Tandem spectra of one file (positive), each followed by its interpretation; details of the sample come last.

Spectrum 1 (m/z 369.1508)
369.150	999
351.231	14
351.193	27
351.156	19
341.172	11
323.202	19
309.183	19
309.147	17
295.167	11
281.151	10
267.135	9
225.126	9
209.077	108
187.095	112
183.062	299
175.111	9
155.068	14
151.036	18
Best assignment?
Ion C16H26NaO8+, likely [M+Na]+ of C16H26O8; structure open. Retention time: 7.4 min.
Structure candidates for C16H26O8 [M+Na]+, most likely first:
COC(=O)CCCCC(=O)OCCOC(=O)CCCCC(=O)OC (in silico) (0.14)
COC(=O)CCCCC(=O)COCOC(=O)CCCCC(=O)OC (0.06)
something else (0.80)
Peaks:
151.036 = C6H8NaO3+
155.068 = C8H11O3+
183.062 = C7H12NaO4+
187.095 = C9H15O4+
209.077 = C9H14NaO4+
369.150 = precursor

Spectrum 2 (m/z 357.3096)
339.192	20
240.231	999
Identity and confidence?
Composition C20H41N2O3+; not identified further. Retention time: 7.6 min.
Structure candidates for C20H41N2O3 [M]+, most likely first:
CCCCCCCCCCCC(=O)NCCC[N+](C)(C)CC(=O)OC (0.11)
something else (0.89)
Peaks:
240.231 = C15H30NO+

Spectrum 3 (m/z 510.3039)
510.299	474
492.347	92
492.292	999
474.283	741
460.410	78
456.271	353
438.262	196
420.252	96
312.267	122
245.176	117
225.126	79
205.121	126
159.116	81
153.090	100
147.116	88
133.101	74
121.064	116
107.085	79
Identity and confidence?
Composition C27H44NO8+; not identified further. Retention time: 7.7 min.
Peaks:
107.085 = C8H11+
121.064 = C8H9O+
133.101 = C10H13+
147.116 = C11H15+
153.090 = C9H13O2+
159.116 = C12H15+
205.121 = C13H17O2+
225.126 = C16H17O+
245.176 = C16H23NO+•
312.267 = C22H34N+
438.262 = C27H36NO4+ (H8O4 lost)
456.271 = C27H38NO5+ (3 H2O lost)
474.283 = C27H40NO6+ (2 H2O lost)
492.292 = C27H42NO7+ (H2O lost)
510.299 = precursor

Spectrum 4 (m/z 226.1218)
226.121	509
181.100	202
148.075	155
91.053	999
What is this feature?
Ion C15H16NO+, likely [M+H]+ of C15H15NO; structure open. Retention time: 7.8 min.
Structure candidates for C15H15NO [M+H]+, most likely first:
N,N-dibenzylformamide, O=CN(Cc1ccccc1)Cc1ccccc1 (0.35)
N-Benzyl-2-phenylacetamide, O=C(Cc1ccccc1)NCc1ccccc1 (0.12)
something else (0.53)
Peaks:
91.053 = C7H7+
148.075 = C9H10NO+ (C6H6 lost)
181.100 = C14H13+ (CH3NO lost)
226.121 = precursor

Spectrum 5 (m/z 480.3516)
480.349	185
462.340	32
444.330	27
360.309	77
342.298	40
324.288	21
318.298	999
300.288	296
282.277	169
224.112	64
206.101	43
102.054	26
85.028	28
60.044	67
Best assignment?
Composition C24H50NO8+; not identified further. Retention time: 7.9 min.
Peaks:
60.044 = C2H6NO+
206.101 = C8H16NO5+
224.112 = C8H18NO6+
282.277 = C18H36NO+
300.288 = C18H38NO2+
318.298 = C18H40NO3+
342.298 = C20H40NO3+
360.309 = C20H42NO4+
480.349 = precursor

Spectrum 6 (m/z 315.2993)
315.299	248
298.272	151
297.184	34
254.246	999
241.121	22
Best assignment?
Ion C18H39N2O2+, likely [M+H]+ of C18H38N2O2; structure open. Retention time: 8.1 min.
Structure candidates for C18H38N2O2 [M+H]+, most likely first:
N-[2-(2-hydroxyethylamino)ethyl]tetradecanamide, CCCCCCCCCCCCCC(=O)NCCNCCO (0.18)
something else (0.82)
Peaks:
254.246 = C16H32NO+ (C2H7NO lost)
298.272 = C18H36NO2+ (NH3 lost)
315.299 = precursor

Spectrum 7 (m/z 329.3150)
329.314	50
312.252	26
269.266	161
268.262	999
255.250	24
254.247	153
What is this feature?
Composition C19H41N2O2+; not identified further. Retention time: 8.3 min.
Structure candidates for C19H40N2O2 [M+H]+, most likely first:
N,N-dimethyl-3-(tetradecanoylamino)propan-1-amine oxide, CCCCCCCCCCCCCC(=O)NCCC[N+](C)(C)[O-] (0.28)
N-[2-(2-hydroxyethylamino)ethyl]pentadecanamide, CCCCCCCCCCCCCCC(=O)NCCNCCO (0.04)
something else (0.68)
Peaks:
254.247 = C16H32NO+ (C3H9NO lost)
268.262 = C17H34NO+ (C2H7NO lost)
329.314 = precursor

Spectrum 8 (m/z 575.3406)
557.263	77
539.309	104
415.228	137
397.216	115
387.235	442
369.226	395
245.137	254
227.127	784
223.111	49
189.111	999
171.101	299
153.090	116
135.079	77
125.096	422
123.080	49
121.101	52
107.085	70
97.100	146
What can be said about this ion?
Ion C29H51O11+, likely [M+H]+ of C29H50O11; structure open. Retention time: 8.4 min.
Peaks:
97.100 = C7H13+
107.085 = C8H11+
121.101 = C9H13+
123.080 = C8H11O+
125.096 = C8H13O+
135.079 = C9H11O+
153.090 = C9H13O2+
171.101 = C9H15O3+
189.111 = C9H17O4+
223.111 = C16H15O+
227.127 = C12H19O4+
245.137 = C12H21O5+
369.226 = C20H33O6+
387.235 = C20H35O7+

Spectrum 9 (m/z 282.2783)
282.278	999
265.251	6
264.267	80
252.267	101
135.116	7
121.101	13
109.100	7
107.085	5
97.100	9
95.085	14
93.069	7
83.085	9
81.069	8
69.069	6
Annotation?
Composition C18H36NO+; not identified further. Retention time: 8.6 min.
Peaks:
69.069 = C5H9+
81.069 = C6H9+
83.085 = C6H11+
93.069 = C7H9+
95.085 = C7H11+
97.100 = C7H13+
107.085 = C8H11+
109.100 = C8H13+
121.101 = C9H13+
135.116 = C10H15+
252.267 = C17H34N+ (CH2O lost)
264.267 = C18H34N+ (H2O lost)
265.251 = C18H33O+ (NH3 lost)
282.278 = precursor

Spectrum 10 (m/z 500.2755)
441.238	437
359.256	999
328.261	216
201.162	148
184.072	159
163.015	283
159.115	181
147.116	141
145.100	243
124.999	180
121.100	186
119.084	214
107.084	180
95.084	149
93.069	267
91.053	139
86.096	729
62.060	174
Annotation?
Composition C25H43NO7P+; not identified further. Class: Glycerophospholipids. Retention time: 8.7 min.
Peaks:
62.060 = C2H8NO+
86.096 = C5H12N+
91.053 = C7H7+
93.069 = C7H9+
95.084 = C7H11+
107.084 = C8H11+
119.084 = C9H11+
121.100 = C9H13+
124.999 = C2H6O4P+
145.100 = C11H13+
147.116 = C11H15+
159.115 = C12H15+
163.015 = C5H8O4P+
184.072 = C5H15NO4P+
201.162 = C15H21+
328.261 = C22H34NO+
359.256 = C23H35O3+
441.238 = C23H38O6P+ (C2H5NO lost)

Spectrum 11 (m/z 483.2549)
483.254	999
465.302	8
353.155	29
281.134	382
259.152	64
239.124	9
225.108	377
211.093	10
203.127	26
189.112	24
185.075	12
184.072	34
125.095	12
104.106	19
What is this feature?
Ion C23H40NaO9+, likely [M+Na]+ of C23H40O9; structure open. Retention time: 9.0 min.
Peaks:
189.112 = C9H17O4+
203.127 = C10H19O4+
225.108 = C10H18NaO4+
259.152 = C13H23O5+
281.134 = C13H22NaO5+
353.155 = C16H26NaO7+
483.254 = precursor

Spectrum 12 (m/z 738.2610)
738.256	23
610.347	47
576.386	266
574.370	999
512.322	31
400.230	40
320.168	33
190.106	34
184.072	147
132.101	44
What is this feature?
No annotation. Retention time: 9.3 min.

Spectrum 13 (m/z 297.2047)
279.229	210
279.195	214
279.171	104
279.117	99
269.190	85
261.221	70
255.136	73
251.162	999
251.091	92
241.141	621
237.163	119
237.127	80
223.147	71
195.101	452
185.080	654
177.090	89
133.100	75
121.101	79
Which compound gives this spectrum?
Composition C17H29O4+; not identified further. Retention time: 9.7 min.
Structure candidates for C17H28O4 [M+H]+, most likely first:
CCOC1OC2OC3(C)CCC4C(C)CCC(C1C)C24O3 (0.20)
1-O-butyl 7-O-ethyl 5-butan-2-ylhept-2-ynedioate, CCCCOC(=O)C#CCC(CC(=O)OCC)C(C)CC (0.09)
something else (0.71)
Peaks:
121.101 = C9H13+
133.100 = C10H13+
185.080 = C9H13O4+
195.101 = C11H15O3+
241.141 = C13H21O4+ (C4H8 lost)
251.162 = C15H23O3+ (C2H6O lost)

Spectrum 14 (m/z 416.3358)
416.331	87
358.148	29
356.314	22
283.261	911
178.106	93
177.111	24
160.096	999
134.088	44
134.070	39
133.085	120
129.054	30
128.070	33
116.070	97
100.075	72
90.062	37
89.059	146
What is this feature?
Ion C23H46NO5+, likely [M+H]+ of C23H45NO5; structure open. Retention time: 10.2 min.
Peaks:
100.075 = C5H10NO+
116.070 = C5H10NO2+
160.096 = C7H14NO3+
178.106 = C7H16NO4+
283.261 = C18H35O2+
416.331 = precursor

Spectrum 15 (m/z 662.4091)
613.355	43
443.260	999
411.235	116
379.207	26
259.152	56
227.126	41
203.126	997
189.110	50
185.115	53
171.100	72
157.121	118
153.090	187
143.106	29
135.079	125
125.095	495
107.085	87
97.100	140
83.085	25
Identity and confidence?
Ion C33H60NO12+, likely [M+NH4]+ of C33H56O12; structure open. Retention time: 10.2 min.
Structure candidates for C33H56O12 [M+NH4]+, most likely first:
COC(=O)CCCCCCCC(=O)OCC(COC(=O)CCCCCCCC(=O)OC)OC(=O)CCCCCCCC(=O)OC (in silico) (0.17)
something else (0.83)
Peaks:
97.100 = C7H13+
107.085 = C8H11+
125.095 = C8H13O+
135.079 = C9H11O+
153.090 = C9H13O2+
157.121 = C9H17O2+
171.100 = C9H15O3+
185.115 = C10H17O3+
189.110 = C9H17O4+
203.126 = C10H19O4+
227.126 = C12H19O4+
259.152 = C13H23O5+
411.235 = C22H35O7+
443.260 = C23H39O8+
613.355 = C32H53O11+ (CH7NO lost)

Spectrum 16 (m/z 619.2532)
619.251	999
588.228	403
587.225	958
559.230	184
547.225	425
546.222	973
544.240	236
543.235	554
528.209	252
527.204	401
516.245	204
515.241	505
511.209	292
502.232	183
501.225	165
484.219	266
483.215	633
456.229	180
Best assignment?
Ion C36H35N4O6+, likely [M+H]+ of C36H34N4O6; structure open. Class: Tetrapyrroles and derivatives. Retention time: 10.8 min.
Peaks:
456.229 = C33H30NO+
515.241 = C33H31N4O2+
527.204 = C33H27N4O3+ (C3H8O3 lost)
528.209 = C30H30N3O6+ (C6H5N lost)
543.235 = C34H31N4O3+ (C2H4O3 lost)
559.230 = C34H31N4O4+ (C2H4O2 lost)
587.225 = C35H31N4O5+ (CH4O lost)
619.251 = precursor

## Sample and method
Source given for the study: environmental samples
Mass spectrometer: LTQ Orbitrap Elite
Study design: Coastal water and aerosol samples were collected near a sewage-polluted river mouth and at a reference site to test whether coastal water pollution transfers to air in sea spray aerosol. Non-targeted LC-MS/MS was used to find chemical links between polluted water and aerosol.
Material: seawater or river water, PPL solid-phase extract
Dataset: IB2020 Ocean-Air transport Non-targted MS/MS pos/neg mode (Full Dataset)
